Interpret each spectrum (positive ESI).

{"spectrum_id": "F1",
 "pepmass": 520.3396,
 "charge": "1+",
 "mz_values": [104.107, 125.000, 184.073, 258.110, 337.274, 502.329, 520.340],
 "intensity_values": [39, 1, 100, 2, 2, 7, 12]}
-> [M+H]+ of LPC 18:2, C26H50NO7P (rule-based lipid annotation). RT = 901 s.
Assigned peaks: 104.107: C5H14NO+ | 184.073: C5H15NO4P+ | 502.329: C26H49NO6P+ loss of H2O | 520.340: C26H51NO7P+ (precursor)

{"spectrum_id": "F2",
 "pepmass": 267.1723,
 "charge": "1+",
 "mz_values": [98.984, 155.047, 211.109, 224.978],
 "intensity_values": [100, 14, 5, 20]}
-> Tributyl phosphate, CCCCOP(=O)(OCCCC)OCCCC; C12H27O4P, [M+H]+. No standard was run. (p = 0.90). RT = 721 s.
Ranked candidates for C12H27O4P [M+H]+: Tributyl phosphate, CCCCOP(=O)(OCCCC)OCCCC: 90% | not listed: 10%
Assigned peaks: 98.984: H4O4P+ loss of C12H24 | 155.047: C4H12O4P+ loss of C8H16 | 211.109: C8H20O4P+ loss of C4H8

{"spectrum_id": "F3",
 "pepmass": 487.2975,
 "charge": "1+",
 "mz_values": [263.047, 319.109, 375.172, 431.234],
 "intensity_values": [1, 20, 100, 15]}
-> C29H44O4P+; most likely C29H43O4P as [M+H]+. No structure assigned. (p = 0.94). RT = 587 s.
Ranked candidates for C29H43O4P [M+H]+: CC(C)(C)c1cc2c(c(C(C)(C)C)c1)OP(=O)(O)Oc1c(cc(C(C)(C)C)cc1C(C)(C)C)C2: 33% | CC(C)(C)c1ccc2c(C(C)(C)C)c1Cc1c(C(C)(C)C)ccc(c1C(C)(C)C)OP(=O)(O)O2: 4% | COP1(=O)Oc2c(cc(C(C)(C)C)cc2C(C)(C)C)-c2cc(C(C)(C)C)cc(C(C)(C)C)c2O1: 4% | CC(C)(C)c1cc2c(c(C(C)(C)C)c1)Cc1c(cc(C(C)(C)C)cc1C(C)(C)C)OP(=O)(O)O2: 4% | not listed: 55%
Assigned peaks: 319.109: C17H20O4P+ loss of C12H24 | 375.172: C21H28O4P+ loss of C8H16 | 431.234: C25H36O4P+ loss of C4H8

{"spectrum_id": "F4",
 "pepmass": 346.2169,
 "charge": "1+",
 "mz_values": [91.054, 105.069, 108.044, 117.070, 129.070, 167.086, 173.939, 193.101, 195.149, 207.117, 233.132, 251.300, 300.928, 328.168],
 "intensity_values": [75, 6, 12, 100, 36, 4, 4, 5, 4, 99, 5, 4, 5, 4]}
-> Ion formula probably C24H28NO+. (p = 0.60). RT = 851 s.
Assigned peaks: 91.054: C7H7+ | 105.069: C8H9+ | 108.044: C6H6NO+ | 117.070: C9H9+ | 129.070: C10H9+ | 193.101: C15H13+ loss of C9H15NO | 207.117: C16H15+ loss of C8H13NO | 233.132: C18H17+ loss of C6H11NO

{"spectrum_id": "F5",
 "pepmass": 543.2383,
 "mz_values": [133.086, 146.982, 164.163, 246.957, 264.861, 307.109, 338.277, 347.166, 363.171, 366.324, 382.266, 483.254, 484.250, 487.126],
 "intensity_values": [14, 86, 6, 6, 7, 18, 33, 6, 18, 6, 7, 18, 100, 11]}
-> Not annotated. RT = 855 s

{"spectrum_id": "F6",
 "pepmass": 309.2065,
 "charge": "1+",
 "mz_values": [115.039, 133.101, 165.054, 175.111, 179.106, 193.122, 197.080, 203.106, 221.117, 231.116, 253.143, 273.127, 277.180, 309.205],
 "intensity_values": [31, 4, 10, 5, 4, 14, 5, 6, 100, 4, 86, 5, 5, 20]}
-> C18H29O4+; most likely C18H28O4 as [M+H]+. No structure assigned. (p = 0.95). RT = 606 s.
Assigned peaks: 115.039: C5H7O3+ loss of C13H22O | 133.101: C10H13+ loss of C8H16O4 | 165.054: C9H9O3+ loss of C9H20O | 175.111: C12H15O+ loss of C6H14O3 | 179.106: C11H15O2+ loss of C7H14O2 | 193.122: C12H17O2+ loss of C6H12O2 | 197.080: C10H13O4+ loss of C8H16 | 221.117: C13H17O3+ loss of C5H12O | 253.143: C14H21O4+ loss of C4H8 | 277.180: C17H25O3+ loss of CH4O | 309.205: C18H29O4+ (precursor)

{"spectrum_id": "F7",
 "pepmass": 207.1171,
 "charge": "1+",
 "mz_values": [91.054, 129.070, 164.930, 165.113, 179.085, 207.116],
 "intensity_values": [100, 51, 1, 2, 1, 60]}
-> Composition C16H15+; not identified further. (p = 0.99). RT = 860 s.
Assigned peaks: 91.054: C7H7+ loss of C9H8 | 129.070: C10H9+ loss of C6H6 | 207.116: C16H15+ (precursor)

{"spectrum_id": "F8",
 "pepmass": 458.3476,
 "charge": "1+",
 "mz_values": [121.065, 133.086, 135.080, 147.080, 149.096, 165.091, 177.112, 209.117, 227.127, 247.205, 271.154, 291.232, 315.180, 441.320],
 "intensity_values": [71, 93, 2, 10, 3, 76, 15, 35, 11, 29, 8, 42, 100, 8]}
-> C25H48NO6+; most likely C25H44O6 as [M+NH4]+. No structure assigned. (p = 1.00). RT = 926 s.
Ranked candidates for C25H44O6 [M+NH4]+: CCCCCCC(C)(C)c1ccc(OCCOCCOCCOCCOCCO)cc1: 43% | CCCCCCCCCc1ccc(OCCOCCOCCOCCOCCO)cc1: 11% | CCCCCC(C)(CC)c1ccc(OCCOCCOCCOCCOCCO)cc1: 4% | CCC(C)CCC(CC)c1ccc(OCCOCCOCCOCCOCCO)cc1: 4% | not listed: 38%
Assigned peaks: 121.065: C8H9O+ | 147.080: C10H11O+ | 165.091: C10H13O2+ | 209.117: C12H17O3+ | 227.127: C12H19O4+ | 247.205: C17H27O+ | 271.154: C14H23O5+ loss of C11H25NO | 315.180: C16H27O6+ loss of C9H21N | 441.320: C25H45O6+ loss of NH3

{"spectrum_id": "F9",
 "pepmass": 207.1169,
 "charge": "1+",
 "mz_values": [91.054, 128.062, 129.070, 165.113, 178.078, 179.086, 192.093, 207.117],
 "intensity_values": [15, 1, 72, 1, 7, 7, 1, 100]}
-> Composition C16H15+; not identified further. (p = 1.00). RT = 925 s.
Assigned peaks: 91.054: C7H7+ loss of C9H8 | 129.070: C10H9+ loss of C6H6 | 179.086: C14H11+ loss of C2H4 | 207.117: C16H15+ (precursor)

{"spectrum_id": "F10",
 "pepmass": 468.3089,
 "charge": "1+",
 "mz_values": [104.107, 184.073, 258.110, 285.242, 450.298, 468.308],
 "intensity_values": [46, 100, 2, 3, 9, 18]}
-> lysophosphatidylcholine; LPC 14:0; C22H46NO7P; [M+H]+. The spectrum gives chain length, not branching or attachment site. RT = 737 s.
Assigned peaks: 104.107: C5H14NO+ | 184.073: C5H15NO4P+ | 450.298: C22H45NO6P+ loss of H2O | 468.308: C22H47NO7P+ (precursor)

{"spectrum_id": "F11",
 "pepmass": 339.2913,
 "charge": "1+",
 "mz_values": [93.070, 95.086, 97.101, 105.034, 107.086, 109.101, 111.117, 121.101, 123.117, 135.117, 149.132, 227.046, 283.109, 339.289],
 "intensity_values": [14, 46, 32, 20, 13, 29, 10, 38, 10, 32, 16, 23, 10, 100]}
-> Composition C21H39O3+; not identified further. (p = 1.00). RT = 692 s.
Assigned peaks: 93.070: C7H9+ | 95.086: C7H11+ | 97.101: C7H13+ | 105.034: C7H5O+ | 107.086: C8H11+ | 109.101: C8H13+ | 111.117: C8H15+ | 121.101: C9H13+ | 123.117: C9H15+ | 135.117: C10H15+ | 149.132: C11H17+ loss of C10H22O3 | 339.289: C21H39O3+ (precursor)

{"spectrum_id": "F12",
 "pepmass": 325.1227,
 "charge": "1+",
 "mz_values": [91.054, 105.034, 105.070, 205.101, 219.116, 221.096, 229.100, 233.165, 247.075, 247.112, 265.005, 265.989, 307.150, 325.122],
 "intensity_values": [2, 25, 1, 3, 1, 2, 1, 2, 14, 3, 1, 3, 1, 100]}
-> C23H17O2+; most likely C23H16O2 as [M+H]+. No structure assigned. (p = 0.95). RT = 895 s.
Assigned peaks: 91.054: C7H7+ | 105.034: C7H5O+ | 205.101: C16H13+ loss of C7H4O2 | 221.096: C16H13O+ loss of C7H4O | 247.075: C17H11O2+ loss of C6H6 | 325.122: C23H17O2+ (precursor)

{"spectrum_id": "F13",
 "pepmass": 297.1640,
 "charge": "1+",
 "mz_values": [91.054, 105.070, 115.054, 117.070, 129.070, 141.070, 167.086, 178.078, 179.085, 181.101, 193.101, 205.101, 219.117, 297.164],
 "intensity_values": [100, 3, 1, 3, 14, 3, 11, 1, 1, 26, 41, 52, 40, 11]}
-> Composition C23H21+; not identified further. (p = 0.94). RT = 794 s.
Assigned peaks: 91.054: C7H7+ | 129.070: C10H9+ loss of C13H12 | 167.086: C13H11+ loss of C10H10 | 181.101: C14H13+ loss of C9H8 | 193.101: C15H13+ loss of C8H8 | 205.101: C16H13+ loss of C7H8 | 219.117: C17H15+ loss of C6H6 | 297.164: C23H21+ (precursor)

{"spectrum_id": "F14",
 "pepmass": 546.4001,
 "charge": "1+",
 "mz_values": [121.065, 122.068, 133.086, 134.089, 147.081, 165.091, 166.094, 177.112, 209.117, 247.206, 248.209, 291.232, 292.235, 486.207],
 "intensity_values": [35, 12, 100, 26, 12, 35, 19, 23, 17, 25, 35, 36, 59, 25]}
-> C29H56NO8+; most likely C29H52O8 as [M+NH4]+. No structure assigned. (p = 0.94). RT = 910 s.
Ranked candidates for C29H52O8 [M+NH4]+: CCCCCCCCCc1ccc(OCCOCCOCCOCCOCCOCCOCCO)cc1: 35% | CCCCCCC(C)(C)c1ccc(OCCOCCOCCOCCOCCOCCOCCO)cc1: 15% | not listed: 50%
Assigned peaks: 121.065: C8H9O+ | 147.081: C10H11O+ | 165.091: C10H13O2+ | 209.117: C12H17O3+ | 247.206: C17H27O+ | 291.232: C19H31O2+

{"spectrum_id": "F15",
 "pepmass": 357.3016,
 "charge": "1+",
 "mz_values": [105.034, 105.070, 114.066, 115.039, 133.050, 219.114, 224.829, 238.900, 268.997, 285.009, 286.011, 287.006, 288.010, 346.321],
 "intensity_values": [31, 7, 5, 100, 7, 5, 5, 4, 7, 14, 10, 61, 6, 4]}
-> C21H41O4+; most likely C21H40O4 as [M+H]+. No structure assigned. (p = 0.92). RT = 694 s.
Assigned peaks: 105.034: C7H5O+ | 105.070: C8H9+ | 115.039: C5H7O3+ | 133.050: C5H9O4+

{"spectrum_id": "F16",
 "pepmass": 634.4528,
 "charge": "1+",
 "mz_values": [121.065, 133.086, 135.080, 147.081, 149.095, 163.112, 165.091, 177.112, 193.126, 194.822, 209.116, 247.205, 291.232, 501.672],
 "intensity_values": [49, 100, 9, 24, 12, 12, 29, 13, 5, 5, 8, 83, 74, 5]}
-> Nonoxynol-9, CCCCCCCCCc1ccc(OCCOCCOCCOCCOCCOCCOCCOCCOCCO)cc1 or a close isomer (C33H60O10, [M+NH4]+). (p = 0.98). RT = 789 s.
Ranked candidates for C33H60O10 [M+NH4]+: Nonoxynol-9, CCCCCCCCCc1ccc(OCCOCCOCCOCCOCCOCCOCCOCCOCCO)cc1: 32% | CCC(C)CC(C)(CC)c1ccc(OCCOCCOCCOCCOCCOCCOCCOCCOCCO)cc1: 6% | CCC(C)CCC(CC)c1ccc(OCCOCCOCCOCCOCCOCCOCCOCCOCCO)cc1: 5% | CCCCCCC(C)(C)c1ccc(OCCOCCOCCOCCOCCOCCOCCOCCOCCO)cc1: 4% | not listed: 53%
Assigned peaks: 121.065: C8H9O+ | 133.086: C6H13O3+ | 135.080: C9H11O+ | 147.081: C10H11O+ | 149.095: C10H13O+ | 163.112: C11H15O+ | 165.091: C10H13O2+ | 177.112: C8H17O4+ | 247.205: C17H27O+ | 291.232: C19H31O2+

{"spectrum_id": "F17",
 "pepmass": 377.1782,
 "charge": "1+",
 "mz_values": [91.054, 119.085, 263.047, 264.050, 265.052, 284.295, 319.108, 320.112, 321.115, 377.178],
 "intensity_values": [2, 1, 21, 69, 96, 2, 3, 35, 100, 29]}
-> No annotation. RT = 646 s

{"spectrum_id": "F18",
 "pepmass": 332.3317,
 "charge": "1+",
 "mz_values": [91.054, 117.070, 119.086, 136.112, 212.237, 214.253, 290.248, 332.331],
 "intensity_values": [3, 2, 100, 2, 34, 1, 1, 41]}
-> Composition C23H42N+; not identified further. (p = 1.00). RT = 870 s.
Assigned peaks: 119.086: C9H11+ | 212.237: C14H30N+ loss of C9H12 | 332.331: C23H42N+ (precursor)

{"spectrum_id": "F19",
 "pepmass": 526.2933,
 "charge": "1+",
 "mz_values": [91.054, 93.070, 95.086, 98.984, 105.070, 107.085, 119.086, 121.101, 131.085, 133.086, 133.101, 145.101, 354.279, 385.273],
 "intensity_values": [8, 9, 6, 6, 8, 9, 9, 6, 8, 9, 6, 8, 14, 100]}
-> lysophosphatidylethanolamine; LPE 22:6; C27H44NO7P; [M+H]+. RT = 882 s.
Assigned peaks: 91.054: C7H7+ | 93.070: C7H9+ | 95.086: C7H11+ | 98.984: H4O4P+ | 105.070: C8H9+ | 107.085: C8H11+ | 119.086: C9H11+ | 121.101: C9H13+ | 131.085: C10H11+ | 133.101: C10H13+ | 145.101: C11H13+ | 354.279: C24H36NO+ loss of C3H9O6P | 385.273: C25H37O3+ loss of C2H8NO4P

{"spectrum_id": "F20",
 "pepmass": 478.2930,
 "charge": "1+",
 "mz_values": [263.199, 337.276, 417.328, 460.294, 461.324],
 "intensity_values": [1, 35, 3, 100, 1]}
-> Lipid: LPE 18:2 (C23H44NO7P, [M+H]+). RT = 934 s

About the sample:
Sample origin: Homo sapiens
Mass spectrometer: LTQ Orbitrap Velos
Preparation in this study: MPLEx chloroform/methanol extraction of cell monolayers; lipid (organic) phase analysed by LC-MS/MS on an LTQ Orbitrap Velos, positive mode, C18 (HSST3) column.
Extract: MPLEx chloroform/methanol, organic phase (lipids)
Time: 48 h
Strain: Calu-3
Method: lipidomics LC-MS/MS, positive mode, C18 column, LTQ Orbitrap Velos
Material: cultured lung cells, lipid extract
Treatment: mock infection
Dataset: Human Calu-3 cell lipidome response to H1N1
Tags: omics, lipidomics, H7N9
